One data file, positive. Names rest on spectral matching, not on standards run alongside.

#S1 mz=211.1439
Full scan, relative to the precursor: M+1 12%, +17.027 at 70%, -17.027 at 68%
{"peaks": [[70.065, 71, "C4H8N+"], [72.081, 13, "C4H10N+"], [77.927, 10], [84.044, 12, "C4H6NO+"], [98.060, 100, "C5H8NO+"], [99.093, 10, "C5H11N2+"], [111.055, 23, "C5H7N2O+"], [175.782, 9]]}
Call: Ion formula C11H19N2O2+; adduct and structure open. (p = 1.00). Eluted at 8.5 min. CE 50.

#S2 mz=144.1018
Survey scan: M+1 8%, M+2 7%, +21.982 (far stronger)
{"peaks": [[70.065, 21, "C4H8N+"], [98.060, 25, "C5H8NO+"], [98.096, 100, "C6H12N+"], [144.102, 33, "C7H14NO2+ precursor"]]}
Call: Ion formula C7H14NO2+; adduct and structure open. (p = 1.00). Eluted at 8.5 min. CE 50.

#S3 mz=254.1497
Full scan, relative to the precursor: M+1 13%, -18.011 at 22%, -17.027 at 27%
{"peaks": [[60.024, 36], [84.081, 45, "C5H10N+"], [125.071, 62, "C6H9N2O+"], [128.999, 34], [209.129, 100, "C11H17N2O2+"], [226.155, 59, "C11H20N3O2+"]]}
Call: Best ion formula, uncertain: C12H20N3O3+. Likely class: Carboxylic acids and derivatives. (p = 0.69). Eluted at 8.5 min. CE 50.

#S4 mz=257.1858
{"peaks": [[52.920, 10], [70.065, 39, "C4H8N+"], [84.081, 60, "C5H10N+"], [98.060, 60, "C5H8NO+"], [98.096, 100, "C6H12N+"], [126.056, 13, "C6H8NO2+"], [191.891, 11]]}
Call: Ion formula C13H25N2O3+; adduct and structure open. (p = 0.97). Eluted at 8.5 min. CE 50.

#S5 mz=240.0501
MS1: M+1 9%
{"peaks": [[79.975, 14], [108.044, 19, "C6H6NO+"], [114.924, 13], [136.039, 25, "C7H6NO2+"], [154.050, 63, "C7H8NO3+"], [182.045, 18, "C8H8NO4+"], [222.039, 19, "C10H8NO5+"], [240.050, 100, "C10H10NO6+ precursor"]]}
Call: Likely formula C10H9NO6 ([M+H]+, ion C10H10NO6+). (p = 0.73). Eluted at 8.5 min. CE 50.

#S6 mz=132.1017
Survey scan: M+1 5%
{"peaks": [[41.039, 6, "C3H5+"], [43.054, 4, "C3H7+"], [44.049, 18, "C2H6N+"], [56.049, 12, "C3H6N+"], [57.033, 34, "C3H5O+"], [58.029, 10, "C2H4NO+"], [58.065, 5, "C3H8N+"], [68.050, 8, "C4H6N+"], [69.033, 4, "C4H5O+"], [69.070, 7, "C5H9+"], [84.044, 6, "C4H6NO+"], [86.060, 10, "C4H8NO+"], [86.096, 100, "C5H12N+"]]}
Call: Ion formula C6H14NO2+; adduct and structure open. Likely class: Carboxylic acids and derivatives. (p = 1.00). Eluted at 8.5 min. CE 50.

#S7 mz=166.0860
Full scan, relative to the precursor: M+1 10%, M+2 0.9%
{"peaks": [[103.054, 17, "C8H7+"], [120.081, 100, "C8H10N+"]]}
Call: C9H11NO2, seen as [M+H]+. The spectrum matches Phenylalanine, NC(Cc1ccccc1)C(=O)O (MSI level 2). Belongs to Organic acids and derivatives / Carboxylic acids and derivatives. Eluted at 8.5 min. CE 50.

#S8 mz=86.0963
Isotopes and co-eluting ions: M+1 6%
{"peaks": [[41.039, 12, "C3H5+"], [42.034, 2, "C2H4N+"], [43.054, 10, "C3H7+"], [44.049, 33, "C2H6N+"], [57.057, 2], [58.065, 2, "C3H8N+"], [69.033, 2], [69.070, 13, "C5H9+"], [86.096, 100, "C5H12N+ precursor"]]}
Call: Ion formula C5H12N+; adduct and structure open. (p = 1.00). Eluted at 8.5 min. CE 50.

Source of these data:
Species: Escherichia coli
Acquired on: Thermo Orbitrap Exploris 240
Sample: material: culture supernatant; dose: 4x MIC; time: 4 h; strain: clinical isolate
Title: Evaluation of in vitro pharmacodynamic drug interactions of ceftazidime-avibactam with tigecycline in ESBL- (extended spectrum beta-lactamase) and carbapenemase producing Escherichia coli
